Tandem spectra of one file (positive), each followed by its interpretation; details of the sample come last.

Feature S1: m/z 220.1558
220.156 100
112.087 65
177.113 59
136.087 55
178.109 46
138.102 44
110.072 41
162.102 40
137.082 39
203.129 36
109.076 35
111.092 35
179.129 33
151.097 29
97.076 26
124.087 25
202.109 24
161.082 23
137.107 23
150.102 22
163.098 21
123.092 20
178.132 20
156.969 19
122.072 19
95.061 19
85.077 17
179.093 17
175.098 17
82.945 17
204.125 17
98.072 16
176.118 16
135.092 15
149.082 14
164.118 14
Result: Best ion formula, uncertain: C11H18N5+. (p = 0.52). Retention 508 s.
Fragment ions: 85.077 = C4H9N2+; 95.061 = C5H7N2+; 97.076 = C5H9N2+; 98.072 = C4H8N3+; 109.076 = C6H9N2+; 110.072 = C5H8N3+; 111.092 = C6H11N2+; 112.087 = C5H10N3+; 122.072 = C6H8N3+; 123.092 = C7H11N2+; 124.087 = C6H10N3+; 135.092 = C8H11N2+; 136.087 = C7H10N3+; 137.082 = C6H9N4+; 137.107 = C8H13N2+; 138.102 = C7H12N3+; 149.082 = C7H9N4+; 150.102 = C8H12N3+; 151.097 = C7H11N4+; 161.082 = C8H9N4+; 162.102 = C9H12N3+; 163.098 = C8H11N4+; 164.118 = C9H14N3+; 175.098 = C9H11N4+; 176.118 = C10H14N3+; 178.109 = C8H12N5+; 179.129 = C9H15N4+; 203.129 = C11H15N4+; 204.125 = C10H14N5+; 220.156 = C11H18N5+ (precursor)

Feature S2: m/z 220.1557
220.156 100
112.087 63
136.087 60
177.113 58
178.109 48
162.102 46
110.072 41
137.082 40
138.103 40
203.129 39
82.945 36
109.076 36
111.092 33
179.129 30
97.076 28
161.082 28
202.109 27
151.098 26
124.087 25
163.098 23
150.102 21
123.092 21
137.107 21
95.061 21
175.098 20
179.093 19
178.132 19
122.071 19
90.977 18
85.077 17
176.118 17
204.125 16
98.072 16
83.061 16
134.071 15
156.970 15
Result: Best ion formula, uncertain: C11H18N5+. (p = 0.52). Retention 569 s.
Fragment ions: 83.061 = C4H7N2+; 85.077 = C4H9N2+; 95.061 = C5H7N2+; 97.076 = C5H9N2+; 98.072 = C4H8N3+; 109.076 = C6H9N2+; 110.072 = C5H8N3+; 111.092 = C6H11N2+; 112.087 = C5H10N3+; 122.071 = C6H8N3+; 123.092 = C7H11N2+; 124.087 = C6H10N3+; 134.071 = C7H8N3+; 136.087 = C7H10N3+; 137.082 = C6H9N4+; 137.107 = C8H13N2+; 138.103 = C7H12N3+; 150.102 = C8H12N3+; 151.098 = C7H11N4+; 161.082 = C8H9N4+; 162.102 = C9H12N3+; 163.098 = C8H11N4+; 175.098 = C9H11N4+; 178.109 = C8H12N5+; 179.129 = C9H15N4+; 203.129 = C11H15N4+; 204.125 = C10H14N5+; 220.156 = C11H18N5+ (precursor)

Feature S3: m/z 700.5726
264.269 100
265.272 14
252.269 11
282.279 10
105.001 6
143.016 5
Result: Level 3: HexCer 18:1;O2/16:0 | C40H77NO8 | [M+H]+. Retention 590 s.
Fragment ions: 252.269 = C17H34N+; 264.269 = C18H34N+; 282.279 = C18H36NO+

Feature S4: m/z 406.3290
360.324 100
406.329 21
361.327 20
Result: Ion formula C23H45NNaO3+; adduct and structure open. (p = 0.92). Retention 604 s.
Fragment ions: 360.324 = C22H43NNaO+; 406.329 = C23H45NNaO3+ (precursor)
Structure candidates for C23H45NO3 [M+Na]+, most likely first: Serinolamide A, CCCCCCCCCCCCCC=CCCC(=O)N(C)C(CO)COC (0.26); 11-(dodecanoylamino)undecanoic acid, CCCCCCCCCCCC(=O)NCCCCCCCCCCC(=O)O (0.04); none of these (0.70)

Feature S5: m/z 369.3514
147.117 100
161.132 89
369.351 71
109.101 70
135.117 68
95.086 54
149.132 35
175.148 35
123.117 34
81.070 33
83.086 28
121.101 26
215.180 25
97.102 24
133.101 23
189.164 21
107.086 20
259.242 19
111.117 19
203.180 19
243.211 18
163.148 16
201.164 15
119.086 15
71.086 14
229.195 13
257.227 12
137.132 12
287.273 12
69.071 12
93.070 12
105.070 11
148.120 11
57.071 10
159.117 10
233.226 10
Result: Ion formula C27H45+; adduct and structure open. Likely class: Steroids and steroid derivatives. (p = 1.00). Retention 643 s.
Fragment ions: 57.071 = C4H9+; 69.071 = C5H9+; 71.086 = C5H11+; 81.070 = C6H9+; 83.086 = C6H11+; 93.070 = C7H9+; 95.086 = C7H11+; 97.102 = C7H13+; 105.070 = C8H9+; 107.086 = C8H11+; 109.101 = C8H13+; 111.117 = C8H15+; 119.086 = C9H11+; 121.101 = C9H13+; 123.117 = C9H15+; 133.101 = C10H13+; 135.117 = C10H15+; 137.132 = C10H17+; 147.117 = C11H15+; 149.132 = C11H17+; 159.117 = C12H15+; 161.132 = C12H17+; 163.148 = C12H19+; 175.148 = C13H19+; 189.164 = C14H21+; 201.164 = C15H21+; 203.180 = C15H23+; 215.180 = C16H23+; 229.195 = C17H25+; 243.211 = C18H27+; 257.227 = C19H29+; 259.242 = C19H31+; 287.273 = C21H35+; 369.351 = C27H45+ (precursor)

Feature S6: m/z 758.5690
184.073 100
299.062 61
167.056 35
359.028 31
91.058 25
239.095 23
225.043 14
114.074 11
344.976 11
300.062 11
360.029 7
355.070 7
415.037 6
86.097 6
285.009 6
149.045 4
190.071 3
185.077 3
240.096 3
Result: PC 34:2, C42H80NO8P, [M+H]+; phosphatidylcholine by its class-specific fragments. Sum composition; the individual chains are not resolved. Retention 690 s.
Fragment ions: 86.097 = C5H12N+; 184.073 = C5H15NO4P+; 239.095 = C15H13NO2+•

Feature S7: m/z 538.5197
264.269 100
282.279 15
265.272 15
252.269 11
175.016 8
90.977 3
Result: ceramide; Cer 18:1;O2/16:0; C34H67NO3; [M+H]+. Double-bond positions are not determined. Retention 698 s.
Fragment ions: 252.269 = C17H34N+; 264.269 = C18H34N+; 282.279 = C18H36NO+

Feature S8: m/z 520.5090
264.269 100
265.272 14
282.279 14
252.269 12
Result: ceramide; Cer 18:1;O2/16:0; C34H67NO3; [M+H-H2O]+. Retention 698 s.
Fragment ions: 252.269 = C17H34N+; 264.269 = C18H34N+; 282.279 = C18H36NO+

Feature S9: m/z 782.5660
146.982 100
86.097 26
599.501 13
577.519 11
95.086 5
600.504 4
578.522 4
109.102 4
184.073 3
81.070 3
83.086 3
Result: [M+Na]+ of PC 34:1, C42H82NO8P. (p = 0.93). Retention 730 s.
Fragment ions: 86.097 = C5H12N+; 95.086 = C7H11+; 146.982 = C2H5NaO4P+; 599.501 = C37H68NaO4+

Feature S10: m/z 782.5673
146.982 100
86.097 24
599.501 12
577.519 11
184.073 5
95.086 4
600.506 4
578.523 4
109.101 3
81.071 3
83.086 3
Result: [M+Na]+ of PC 34:1, C42H82NO8P. (p = 0.93). Retention 752 s.
Fragment ions: 86.097 = C5H12N+; 95.086 = C7H11+; 146.982 = C2H5NaO4P+; 599.501 = C37H68NaO4+

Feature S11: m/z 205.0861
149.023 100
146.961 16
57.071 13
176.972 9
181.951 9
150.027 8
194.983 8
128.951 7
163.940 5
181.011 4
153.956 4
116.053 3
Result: Ion formula C12H13O3+; adduct and structure open. (p = 0.99). Retention 804 s.
Fragment ions: 57.071 = C4H9+; 149.023 = C8H5O3+
Structure candidates for C12H14O4 [M+H-H2O]+, most likely first: Diethyl phthalate, CCOC(=O)c1ccccc1C(=O)OCC (0.22); Monobutyl phthalate, CCCCOC(=O)c1ccccc1C(=O)O (0.11); none of these (0.67)

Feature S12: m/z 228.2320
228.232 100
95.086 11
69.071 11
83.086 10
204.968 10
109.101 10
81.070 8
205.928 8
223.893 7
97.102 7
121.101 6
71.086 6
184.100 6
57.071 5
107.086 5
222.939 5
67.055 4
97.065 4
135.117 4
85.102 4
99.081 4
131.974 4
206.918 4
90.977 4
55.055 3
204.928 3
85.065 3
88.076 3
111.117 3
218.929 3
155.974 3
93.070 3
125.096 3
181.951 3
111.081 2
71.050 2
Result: Ion formula C14H30NO+; adduct and structure open. (p = 0.90). Retention 856 s.
Fragment ions: 55.055 = C4H7+; 57.071 = C4H9+; 67.055 = C5H7+; 69.071 = C5H9+; 71.050 = C4H7O+; 71.086 = C5H11+; 81.070 = C6H9+; 83.086 = C6H11+; 85.065 = C5H9O+; 85.102 = C6H13+; 93.070 = C7H9+; 95.086 = C7H11+; 97.065 = C6H9O+; 97.102 = C7H13+; 99.081 = C6H11O+; 107.086 = C8H11+; 109.101 = C8H13+; 111.081 = C7H11O+; 111.117 = C8H15+; 121.101 = C9H13+; 125.096 = C8H13O+; 228.232 = C14H30NO+ (precursor)

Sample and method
Source: Mus musculus
Acquired on: Q Exactive Plus
Dose: 0
Treatment: untreated control
Material: cells
Strain: Neuro-2a
Project: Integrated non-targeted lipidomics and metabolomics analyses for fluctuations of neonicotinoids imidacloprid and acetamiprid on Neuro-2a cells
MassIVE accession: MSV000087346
